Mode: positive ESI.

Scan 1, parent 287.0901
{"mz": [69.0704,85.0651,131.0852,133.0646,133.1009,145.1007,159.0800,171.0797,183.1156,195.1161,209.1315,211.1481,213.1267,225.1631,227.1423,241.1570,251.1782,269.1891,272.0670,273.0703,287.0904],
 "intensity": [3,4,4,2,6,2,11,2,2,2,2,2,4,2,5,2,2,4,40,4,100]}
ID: Ion C16H15O5+, likely [M+H]+ of C16H14O5; structure open. (p = 0.94). Observed at 9.3 min.
Annotated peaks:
  287.0904 precursor
  272.0670 C15H12O5+•
  171.0797 C12H11O+
  159.0800 C11H11O+
  133.0646 C9H9O+
  131.0852 C10H11+
  85.0651 C5H9O+
  69.0704 C5H9+

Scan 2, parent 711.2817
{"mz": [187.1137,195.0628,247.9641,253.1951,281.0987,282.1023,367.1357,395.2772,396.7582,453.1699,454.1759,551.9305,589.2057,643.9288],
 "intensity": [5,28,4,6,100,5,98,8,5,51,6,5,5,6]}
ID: Composition C32H48NaO16+; not identified further. (p = 0.99). Observed at 9.4 min.
Annotated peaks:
  367.1357 C16H24NaO8+
  281.0987 C12H18NaO6+
  253.1951 C19H25+
  195.0628 C8H12NaO4+

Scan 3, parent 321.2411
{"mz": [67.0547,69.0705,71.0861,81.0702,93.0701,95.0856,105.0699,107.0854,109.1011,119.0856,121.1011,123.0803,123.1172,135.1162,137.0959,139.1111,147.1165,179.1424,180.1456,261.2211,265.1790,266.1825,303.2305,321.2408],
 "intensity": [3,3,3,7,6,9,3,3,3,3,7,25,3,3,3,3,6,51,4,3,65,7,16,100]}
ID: Composition C20H33O3+; not identified further. (p = 1.00). Observed at 9.9 min.
Annotated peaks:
  321.2408 precursor
  303.2305 C20H31O2+ (H2O lost)
  265.1790 C16H25O3+ (C4H8 lost)
  261.2211 C18H29O+ (C2H4O2 lost)
  179.1424 C12H19O+
  147.1165 C11H15+
  139.1111 C9H15O+
  137.0959 C9H13O+
  135.1162 C10H15+
  123.1172 C9H15+
  123.0803 C8H11O+
  121.1011 C9H13+
  119.0856 C9H11+
  109.1011 C8H13+
  107.0854 C8H11+
  105.0699 C8H9+
  95.0856 C7H11+
  93.0701 C7H9+
  81.0702 C6H9+
  71.0861 C5H11+
  69.0705 C5H9+
  67.0547 C5H7+

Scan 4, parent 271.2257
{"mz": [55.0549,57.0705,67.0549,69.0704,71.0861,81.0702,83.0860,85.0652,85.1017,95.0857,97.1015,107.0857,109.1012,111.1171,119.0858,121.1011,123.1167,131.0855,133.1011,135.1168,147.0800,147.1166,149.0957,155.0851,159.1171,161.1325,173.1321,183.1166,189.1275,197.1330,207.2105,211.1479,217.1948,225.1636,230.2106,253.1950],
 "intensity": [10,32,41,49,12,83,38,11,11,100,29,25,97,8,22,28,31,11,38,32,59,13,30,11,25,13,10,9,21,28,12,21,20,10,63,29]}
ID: Ion C16H31O3+, likely [M+H]+ of C16H30O3; structure open. (p = 0.80). Observed at 9.9 min.
Annotated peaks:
  217.1948 C16H25+ (3 H2O lost)
  207.2105 C15H27+ (CH2O2 + H2O lost)
  173.1321 C13H17+ (C3H14O3 lost)
  149.0957 C10H13O+
  147.1166 C11H15+
  135.1168 C10H15+
  133.1011 C10H13+
  131.0855 C10H11+
  123.1167 C9H15+
  121.1011 C9H13+
  119.0858 C9H11+
  111.1171 C8H15+
  109.1012 C8H13+
  107.0857 C8H11+
  97.1015 C7H13+
  95.0857 C7H11+
  85.1017 C6H13+
  85.0652 C5H9O+
  83.0860 C6H11+
  81.0702 C6H9+
  71.0861 C5H11+
  69.0704 C5H9+
  67.0549 C5H7+
  57.0705 C4H9+
  55.0549 C4H7+

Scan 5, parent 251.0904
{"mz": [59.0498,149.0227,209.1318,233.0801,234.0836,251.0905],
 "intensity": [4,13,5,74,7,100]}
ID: Ion C13H15O5+, likely [M+H]+ of C13H14O5; structure open. (p = 0.95). Observed at 9.5 min.
Annotated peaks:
  251.0905 precursor
  233.0801 C13H13O4+ (H2O lost)
  149.0227 C8H5O3+
  59.0498 C3H7O+
Chance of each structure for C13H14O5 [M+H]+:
  Citrinin, CC1=c2c(C)c(O)c(C(=O)O)c(O)c2=COC1C (29%)
  4-(1,3-benzodioxol-5-yl)-3,3-dimethyl-4-oxobutanoic acid, CC(C)(CC(=O)O)C(=O)c1ccc2c(c1)OCO2 (5%)
  4-(1,3-benzodioxol-5-yl)-2,3-dimethyl-4-oxobutanoic acid, CC(C(=O)O)C(C)C(=O)c1ccc2c(c1)OCO2 (5%)
  4-(1,3-benzodioxol-5-yl)-2,2-dimethyl-4-oxobutanoic acid, CC(C)(CC(=O)c1ccc2c(c1)OCO2)C(=O)O (5%)
  other (56%)

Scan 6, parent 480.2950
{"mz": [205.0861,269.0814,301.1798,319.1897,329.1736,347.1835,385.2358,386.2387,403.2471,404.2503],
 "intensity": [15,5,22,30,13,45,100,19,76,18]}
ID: Ion C26H42NO7+, likely [M+NH4]+ of C26H38O7; structure open. (p = 0.99). Observed at 9.7 min.
Annotated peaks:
  403.2471 C24H35O5+ (C2H7NO2 lost)
  385.2358 C24H33O4+ (C2H9NO3 lost)
  347.1835 C20H27O5+
  319.1897 C19H27O4+
  301.1798 C19H25O3+
  205.0861 C12H13O3+
Chance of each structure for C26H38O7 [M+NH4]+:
  COc1cc(OC)c2c(c1)C(CCCCCCCCCC(=O)CCC(C)OC(C)=O)OC2=O (in silico) (11%)
  CJ-13, COc1cc(OC)c2c(c1)C(CCCCCCCCCC(CCC(C)=O)OC(C)=O)OC2=O (5%)
  other (84%)

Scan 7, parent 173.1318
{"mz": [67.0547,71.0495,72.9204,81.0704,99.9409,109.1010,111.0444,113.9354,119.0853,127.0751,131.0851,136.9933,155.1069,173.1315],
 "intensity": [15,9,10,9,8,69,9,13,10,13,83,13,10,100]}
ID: Composition C13H17+; not identified further. (p = 0.98). Observed at 9.5 min.
Annotated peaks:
  173.1315 precursor
  131.0851 C10H11+ (C3H6 lost)
  119.0853 C9H11+ (C4H6 lost)
  109.1010 C8H13+ (C5H4 lost)
  81.0704 C6H9+ (C7H8 lost)
  67.0547 C5H7+

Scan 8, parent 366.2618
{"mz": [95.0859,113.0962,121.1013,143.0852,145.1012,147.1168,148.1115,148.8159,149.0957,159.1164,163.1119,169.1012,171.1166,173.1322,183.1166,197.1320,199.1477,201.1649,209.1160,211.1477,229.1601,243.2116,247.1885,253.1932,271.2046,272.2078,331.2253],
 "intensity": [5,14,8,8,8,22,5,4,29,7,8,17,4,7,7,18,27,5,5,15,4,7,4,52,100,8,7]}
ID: Ion C21H36NO4+, likely [M+NH4]+ of C21H32O4; structure open. (p = 0.96). Observed at 9.6 min.
Annotated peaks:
  331.2253 C21H31O3+ (H2O + NH3 lost)
  271.2046 C19H27O+ (C2H9NO3 lost)
  243.2116 C18H27+
  209.1160 C12H17O3+
  199.1477 C15H19+
  197.1320 C15H17+
  183.1166 C14H15+
  173.1322 C13H17+
  171.1166 C13H15+
  169.1012 C13H13+
  163.1119 C11H15O+
  159.1164 C12H15+
  149.0957 C10H13O+
  147.1168 C11H15+
  145.1012 C11H13+
  143.0852 C11H11+
  121.1013 C9H13+
  113.0962 C7H13O+
  95.0859 C7H11+

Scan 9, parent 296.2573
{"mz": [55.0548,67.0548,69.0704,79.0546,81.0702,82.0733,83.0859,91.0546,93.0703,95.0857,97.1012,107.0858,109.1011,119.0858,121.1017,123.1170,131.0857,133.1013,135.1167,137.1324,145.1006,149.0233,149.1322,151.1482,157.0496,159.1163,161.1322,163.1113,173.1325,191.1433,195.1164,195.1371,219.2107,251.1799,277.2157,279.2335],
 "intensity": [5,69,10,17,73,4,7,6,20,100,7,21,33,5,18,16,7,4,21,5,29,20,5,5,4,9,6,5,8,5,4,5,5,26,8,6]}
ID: Composition C18H34NO2+; not identified further. Another ion of the same compound would help confirm this. (p = 0.93). Observed at 9.7 min.
Annotated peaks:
  219.2107 C16H27+ (C2H7NO2 lost)
  195.1371 C12H19O2+
  161.1322 C12H17+
  159.1163 C12H15+
  151.1482 C11H19+
  149.1322 C11H17+
  145.1006 C11H13+
  137.1324 C10H17+
  135.1167 C10H15+
  133.1013 C10H13+
  131.0857 C10H11+
  123.1170 C9H15+
  121.1017 C9H13+
  119.0858 C9H11+
  109.1011 C8H13+
  107.0858 C8H11+
  97.1012 C7H13+
  95.0857 C7H11+
  93.0703 C7H9+
  91.0546 C7H7+
  83.0859 C6H11+
  81.0702 C6H9+
  79.0546 C6H7+
  69.0704 C5H9+
  67.0548 C5H7+
  55.0548 C4H7+

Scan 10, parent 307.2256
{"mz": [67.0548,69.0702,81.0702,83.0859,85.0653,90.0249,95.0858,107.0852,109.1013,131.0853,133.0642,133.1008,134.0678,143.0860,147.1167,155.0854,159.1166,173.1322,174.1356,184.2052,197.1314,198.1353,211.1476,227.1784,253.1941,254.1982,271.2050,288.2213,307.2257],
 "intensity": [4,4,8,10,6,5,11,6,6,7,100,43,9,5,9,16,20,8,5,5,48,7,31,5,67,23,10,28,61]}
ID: Ion C19H31O3+, likely [M+H]+ of C19H30O3; structure open. (p = 0.96). Observed at 9.8 min.
Annotated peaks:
  307.2257 precursor
  271.2050 C19H27O+ (2 H2O lost)
  253.1941 C19H25+ (3 H2O lost)
  227.1784 C17H23+ (C2H8O3 lost)
  211.1476 C16H19+ (C3H12O3 lost)
  173.1322 C13H17+
  159.1166 C12H15+
  155.0854 C12H11+
  147.1167 C11H15+
  143.0860 C11H11+
  133.1008 C10H13+
  133.0642 C9H9O+
  131.0853 C10H11+
  109.1013 C8H13+
  107.0852 C8H11+
  95.0858 C7H11+
  85.0653 C5H9O+
  83.0859 C6H11+
  81.0702 C6H9+
  69.0702 C5H9+
  67.0548 C5H7+
Chance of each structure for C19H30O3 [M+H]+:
  Androstenetriol, CC12CCC(O)CC1=CCC1C2CCC2(C)C(O)C(O)CC12 (8%)
  CC12CCC(O)CC1=CCC1C2C(O)CC2(C)C(O)CCC12 (6%)
  beta-AET, CC12CCC(O)CC1=CC(O)C1C2CCC2(C)C(O)CCC12 (5%)
  Androst-5-ene-3beta,17beta,19-triol, CC12CCC3C(CC=C4CC(O)CCC43CO)C1CCC2O (4%)
  other (77%)

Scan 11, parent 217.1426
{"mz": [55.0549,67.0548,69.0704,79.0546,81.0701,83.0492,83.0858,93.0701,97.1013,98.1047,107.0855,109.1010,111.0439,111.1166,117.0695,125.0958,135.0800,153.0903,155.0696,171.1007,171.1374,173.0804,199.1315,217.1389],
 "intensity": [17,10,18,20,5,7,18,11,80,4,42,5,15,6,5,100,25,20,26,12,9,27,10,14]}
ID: Composition C11H21O4+; not identified further. (p = 1.00). Observed at 9.5 min.
Annotated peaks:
  173.0804 C8H13O4+ (C3H8 lost)
  171.1374 C10H19O2+ (CH2O2 lost)
  171.1007 C9H15O3+ (C2H6O lost)
  155.0696 C8H11O3+ (C3H10O lost)
  153.0903 C9H13O2+ (C2H8O2 lost)
  135.0800 C9H11O+ (C2H10O3 lost)
  125.0958 C8H13O+ (C3H8O3 lost)
  117.0695 C9H9+
  111.1166 C8H15+
  111.0439 C6H7O2+
  109.1010 C8H13+
  107.0855 C8H11+
  97.1013 C7H13+
  93.0701 C7H9+
  83.0858 C6H11+
  83.0492 C5H7O+
  81.0701 C6H9+
  79.0546 C6H7+
  69.0704 C5H9+
  67.0548 C5H7+
  55.0549 C4H7+

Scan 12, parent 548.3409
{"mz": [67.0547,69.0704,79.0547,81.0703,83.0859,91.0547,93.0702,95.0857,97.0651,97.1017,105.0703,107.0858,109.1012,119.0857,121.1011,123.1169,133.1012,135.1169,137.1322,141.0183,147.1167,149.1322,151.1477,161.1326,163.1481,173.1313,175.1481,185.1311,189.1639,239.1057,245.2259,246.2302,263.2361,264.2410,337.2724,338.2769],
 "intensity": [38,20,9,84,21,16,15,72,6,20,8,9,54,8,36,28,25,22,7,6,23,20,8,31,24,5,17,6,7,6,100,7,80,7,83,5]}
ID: Ion C27H50NO10+, likely [M+NH4]+ of C27H46O10; structure open. Likely class: Fatty Acyls. (p = 0.91). Observed at 9.8 min.
Annotated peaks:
  337.2724 C21H37O3+
  263.2361 C18H31O+
  245.2259 C18H29+
  239.1057 C16H15O2+
  189.1639 C14H21+
  175.1481 C13H19+
  173.1313 C13H17+
  163.1481 C12H19+
  161.1326 C12H17+
  151.1477 C11H19+
  149.1322 C11H17+
  147.1167 C11H15+
  141.0183 C6H5O4+
  137.1322 C10H17+
  135.1169 C10H15+
  133.1012 C10H13+
  123.1169 C9H15+
  121.1011 C9H13+
  119.0857 C9H11+
  109.1012 C8H13+
  107.0858 C8H11+
  105.0703 C8H9+
  97.1017 C7H13+
  97.0651 C6H9O+
  95.0857 C7H11+
  93.0702 C7H9+
  91.0547 C7H7+
  83.0859 C6H11+
  81.0703 C6H9+
  79.0547 C6H7+
  69.0704 C5H9+
  67.0547 C5H7+

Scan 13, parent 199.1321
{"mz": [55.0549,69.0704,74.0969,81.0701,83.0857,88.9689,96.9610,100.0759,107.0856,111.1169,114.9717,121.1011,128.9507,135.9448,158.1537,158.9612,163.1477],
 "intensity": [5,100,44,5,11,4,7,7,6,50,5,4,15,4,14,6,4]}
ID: Composition C11H19O3+; not identified further. (p = 0.99). Observed at 9.5 min.
Annotated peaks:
  121.1011 C9H13+ (C2H6O3 lost)
  111.1169 C8H15+ (C3H4O3 lost)
  107.0856 C8H11+ (C3H8O3 lost)
  83.0857 C6H11+
  81.0701 C6H9+
  69.0704 C5H9+
  55.0549 C4H7+

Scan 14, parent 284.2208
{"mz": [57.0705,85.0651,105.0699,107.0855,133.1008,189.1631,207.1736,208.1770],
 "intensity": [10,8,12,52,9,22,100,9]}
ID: Tentative composition C16H30NO3+. Another ion of the same compound would help confirm this. (p = 0.75). Observed at 9.8 min.
Annotated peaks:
  207.1736 C14H23O+ (C2H7NO2 lost)
  189.1631 C14H21+ (C2H9NO3 lost)
  133.1008 C10H13+
  107.0855 C8H11+
  105.0699 C8H9+
  85.0651 C5H9O+
  57.0705 C4H9+

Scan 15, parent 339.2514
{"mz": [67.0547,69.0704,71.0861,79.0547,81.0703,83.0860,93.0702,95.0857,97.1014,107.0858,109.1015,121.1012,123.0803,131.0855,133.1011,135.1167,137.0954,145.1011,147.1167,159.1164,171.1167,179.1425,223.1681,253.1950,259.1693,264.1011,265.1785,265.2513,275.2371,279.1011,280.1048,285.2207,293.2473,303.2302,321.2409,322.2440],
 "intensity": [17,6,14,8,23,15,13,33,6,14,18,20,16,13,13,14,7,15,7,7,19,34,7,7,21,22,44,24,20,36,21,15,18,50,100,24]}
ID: Ion C20H35O4+, likely [M+H]+ of C20H34O4; structure open. (p = 0.86). Observed at 9.2 min.
Annotated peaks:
  321.2409 C20H33O3+ (H2O lost)
  303.2302 C20H31O2+ (2 H2O lost)
  293.2473 C19H33O2+ (CH2O2 lost)
  285.2207 C20H29O+ (3 H2O lost)
  275.2371 C19H31O+ (CH2O2 + H2O lost)
  265.2513 C18H33O+ (C2H2O3 lost)
  265.1785 C16H25O3+ (C4H10O lost)
  259.1693 C17H23O2+ (C3H12O2 lost)
  253.1950 C19H25+ (CH10O4 lost)
  223.1681 C14H23O2+
  179.1425 C12H19O+
  171.1167 C13H15+
  159.1164 C12H15+
  147.1167 C11H15+
  145.1011 C11H13+
  137.0954 C9H13O+
  135.1167 C10H15+
  133.1011 C10H13+
  131.0855 C10H11+
  123.0803 C8H11O+
  121.1012 C9H13+
  109.1015 C8H13+
  107.0858 C8H11+
  97.1014 C7H13+
  95.0857 C7H11+
  93.0702 C7H9+
  83.0860 C6H11+
  81.0703 C6H9+
  79.0547 C6H7+
  71.0861 C5H11+
  69.0704 C5H9+
  67.0547 C5H7+

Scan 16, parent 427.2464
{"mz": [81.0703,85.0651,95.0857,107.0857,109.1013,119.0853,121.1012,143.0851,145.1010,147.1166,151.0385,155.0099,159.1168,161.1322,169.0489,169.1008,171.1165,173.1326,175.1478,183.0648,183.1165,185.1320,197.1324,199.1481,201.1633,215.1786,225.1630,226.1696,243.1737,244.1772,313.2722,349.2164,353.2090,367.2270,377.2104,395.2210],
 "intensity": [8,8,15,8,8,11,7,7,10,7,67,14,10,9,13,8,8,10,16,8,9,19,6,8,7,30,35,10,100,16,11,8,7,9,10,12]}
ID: Composition C26H35O5+; not identified further. (p = 0.99). Observed at 9.3 min.
Annotated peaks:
  395.2210 C25H31O4+ (CH4O lost)
  377.2104 C25H29O3+ (CH6O2 lost)
  367.2270 C24H31O3+ (C2H4O2 lost)
  349.2164 C24H29O2+ (C2H6O3 lost)
  243.1737 C17H23O+
  225.1630 C17H21+
  215.1786 C16H23+
  201.1633 C15H21+
  199.1481 C15H19+
  197.1324 C15H17+
  185.1320 C14H17+
  183.1165 C14H15+
  183.0648 C9H11O4+
  175.1478 C13H19+
  173.1326 C13H17+
  171.1165 C13H15+
  169.1008 C13H13+
  169.0489 C8H9O4+
  161.1322 C12H17+
  159.1168 C12H15+
  151.0385 C8H7O3+
  147.1166 C11H15+
  145.1010 C11H13+
  143.0851 C11H11+
  121.1012 C9H13+
  119.0853 C9H11+
  109.1013 C8H13+
  107.0857 C8H11+
  95.0857 C7H11+
  85.0651 C5H9O+
  81.0703 C6H9+

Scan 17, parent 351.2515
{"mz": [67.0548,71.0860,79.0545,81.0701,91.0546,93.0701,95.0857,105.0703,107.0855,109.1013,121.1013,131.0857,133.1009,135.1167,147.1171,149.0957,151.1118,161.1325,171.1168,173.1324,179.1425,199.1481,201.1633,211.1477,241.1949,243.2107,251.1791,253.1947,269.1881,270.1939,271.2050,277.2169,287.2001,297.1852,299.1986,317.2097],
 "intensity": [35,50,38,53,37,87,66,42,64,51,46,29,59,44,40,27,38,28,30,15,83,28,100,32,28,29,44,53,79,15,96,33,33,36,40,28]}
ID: Ion C21H35O4+, likely [M+H]+ of C21H34O4; structure open. (p = 0.98). Observed at 9.3 min.
Annotated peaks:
  317.2097 C20H29O3+ (CH6O lost)
  287.2001 C19H27O2+ (C2H8O2 lost)
  277.2169 C18H29O2+ (C3H6O2 lost)
  271.2050 C19H27O+ (C2H8O3 lost)
  253.1947 C19H25+ (C2H10O4 lost)
  251.1791 C19H23+
  243.2107 C18H27+
  241.1949 C18H25+
  201.1633 C15H21+
  179.1425 C12H19O+
  173.1324 C13H17+
  171.1168 C13H15+
  161.1325 C12H17+
  151.1118 C10H15O+
  149.0957 C10H13O+
  147.1171 C11H15+
  135.1167 C10H15+
  133.1009 C10H13+
  131.0857 C10H11+
  121.1013 C9H13+
  109.1013 C8H13+
  107.0855 C8H11+
  105.0703 C8H9+
  95.0857 C7H11+
  93.0701 C7H9+
  91.0546 C7H7+
  81.0701 C6H9+
  79.0545 C6H7+
  71.0860 C5H11+
  67.0548 C5H7+
Chance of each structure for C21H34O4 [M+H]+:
  Tetrahydrocorticosterone, CC12CC(O)C3C(CCC4CC(O)CCC43C)C1CCC2C(=O)CO (14%)
  other (86%)

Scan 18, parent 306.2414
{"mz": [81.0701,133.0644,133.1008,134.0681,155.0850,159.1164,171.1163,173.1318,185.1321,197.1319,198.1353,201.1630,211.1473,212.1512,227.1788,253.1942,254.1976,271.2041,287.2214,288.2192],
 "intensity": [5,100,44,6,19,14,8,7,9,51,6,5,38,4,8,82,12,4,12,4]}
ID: Ion C19H32NO2+, likely [M+NH4]+ of C19H28O2; structure open. (p = 0.97). Observed at 9.8 min.
Annotated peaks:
  253.1942 C19H25+ (2 H2O + NH3 lost)
  227.1788 C17H23+ (C2H9NO2 lost)
  211.1473 C16H19+ (C3H13NO2 lost)
  201.1630 C15H21+
  173.1318 C13H17+
  159.1164 C12H15+
  155.0850 C12H11+
  133.1008 C10H13+
  133.0644 C9H9O+
  81.0701 C6H9+

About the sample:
The study covers: Bacteria, Fungi
MS platform: Q Exactive Plus
Setting: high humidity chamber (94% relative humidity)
Material: building material coupon swab
Project: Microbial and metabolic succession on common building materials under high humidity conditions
Keywords: metabolomics, built environment
